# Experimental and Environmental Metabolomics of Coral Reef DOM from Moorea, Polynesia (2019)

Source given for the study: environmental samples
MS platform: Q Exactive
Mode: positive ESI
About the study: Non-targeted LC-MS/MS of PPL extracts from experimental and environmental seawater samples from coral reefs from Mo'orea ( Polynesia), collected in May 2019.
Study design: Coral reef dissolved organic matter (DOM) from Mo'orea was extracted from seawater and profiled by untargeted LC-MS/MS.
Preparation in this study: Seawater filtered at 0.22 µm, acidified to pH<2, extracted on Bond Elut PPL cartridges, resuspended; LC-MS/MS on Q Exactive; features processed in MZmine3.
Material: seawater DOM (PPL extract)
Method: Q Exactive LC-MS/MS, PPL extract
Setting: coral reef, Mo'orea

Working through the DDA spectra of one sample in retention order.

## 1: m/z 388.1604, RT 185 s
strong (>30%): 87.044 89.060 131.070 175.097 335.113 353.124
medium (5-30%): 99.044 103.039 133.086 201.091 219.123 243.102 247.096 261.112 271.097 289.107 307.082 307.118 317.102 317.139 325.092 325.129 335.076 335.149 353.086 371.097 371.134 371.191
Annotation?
Ion C17H26NO9+, likely [M+NH4]+ of C17H22O9; structure open.
Assigned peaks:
- 87.044 = C4H7O2+
- 89.060 = C4H9O2+
- 99.044 = C5H7O2+
- 103.039 = C4H7O3+
- 131.070 = C6H11O3+
- 133.086 = C6H13O3+
- 175.097 = C8H15O4+
- 201.091 = C13H13O2+
- 219.123 = C10H19O5+
- 243.102 = C15H15O3+
- 247.096 = C14H15O4+
- 261.112 = C15H17O4+
- 271.097 = C16H15O4+
- 289.107 = C16H17O5+ (CH9NO4 lost)
- 307.082 = C15H15O7+ (C2H11NO2 lost)
- 307.118 = C16H19O6+ (CH7NO3 lost)
- 317.102 = C17H17O6+ (H9NO3 lost)
- 325.092 = C15H17O8+ (C2H9NO lost)
- 325.129 = C16H21O7+ (CH5NO2 lost)
- 335.113 = C17H19O7+ (2 H2O + NH3 lost)
- 353.124 = C17H21O8+ (H2O + NH3 lost)
- 371.134 = C17H23O9+ (NH3 lost)

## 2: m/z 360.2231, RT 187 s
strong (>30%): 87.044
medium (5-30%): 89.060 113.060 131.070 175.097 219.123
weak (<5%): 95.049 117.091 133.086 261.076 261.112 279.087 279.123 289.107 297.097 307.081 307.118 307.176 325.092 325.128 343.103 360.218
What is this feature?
Ion formula C14H34NO9+; adduct and structure open. Another ion of the same compound would help confirm this.
Assigned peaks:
- 87.044 = C4H7O2+
- 89.060 = C4H9O2+
- 113.060 = C6H9O2+
- 131.070 = C6H11O3+
- 175.097 = C8H15O4+
- 307.176 = C14H27O7+ (2 H2O + NH3 lost)

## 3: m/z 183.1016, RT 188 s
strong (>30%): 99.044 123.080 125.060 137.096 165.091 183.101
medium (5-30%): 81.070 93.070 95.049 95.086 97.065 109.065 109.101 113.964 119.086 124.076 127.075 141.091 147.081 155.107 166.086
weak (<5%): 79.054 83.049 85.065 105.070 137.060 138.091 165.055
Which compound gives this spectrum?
Ion formula C10H15O3+; adduct and structure open. May be an in-source fragment.
Assigned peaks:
- 79.054 = C6H7+
- 81.070 = C6H9+
- 83.049 = C5H7O+
- 85.065 = C5H9O+ (C5H6O2 lost)
- 93.070 = C7H9+ (C3H6O3 lost)
- 95.049 = C6H7O+ (C4H8O2 lost)
- 95.086 = C7H11+ (C3H4O3 lost)
- 97.065 = C6H9O+ (C4H6O2 lost)
- 99.044 = C5H7O2+ (C5H8O lost)
- 105.070 = C8H9+ (C2H6O3 lost)
- 109.065 = C7H9O+ (C3H6O2 lost)
- 109.101 = C8H13+ (C2H2O3 lost)
- 119.086 = C9H11+ (CH2O2 + H2O lost)
- 123.080 = C8H11O+ (C2H4O2 lost)
- 125.060 = C7H9O2+ (C3H6O lost)
- 127.075 = C7H11O2+ (C3H4O lost)
- 137.060 = C8H9O2+ (C2H6O lost)
- 137.096 = C9H13O+ (CH2O2 lost)
- 141.091 = C8H13O2+ (C2H2O lost)
- 147.081 = C10H11O+ (2 H2O lost)
- 155.107 = C9H15O2+ (CO lost)
- 165.091 = C10H13O2+ (H2O lost)
- 183.101 = C10H15O3+ (precursor)
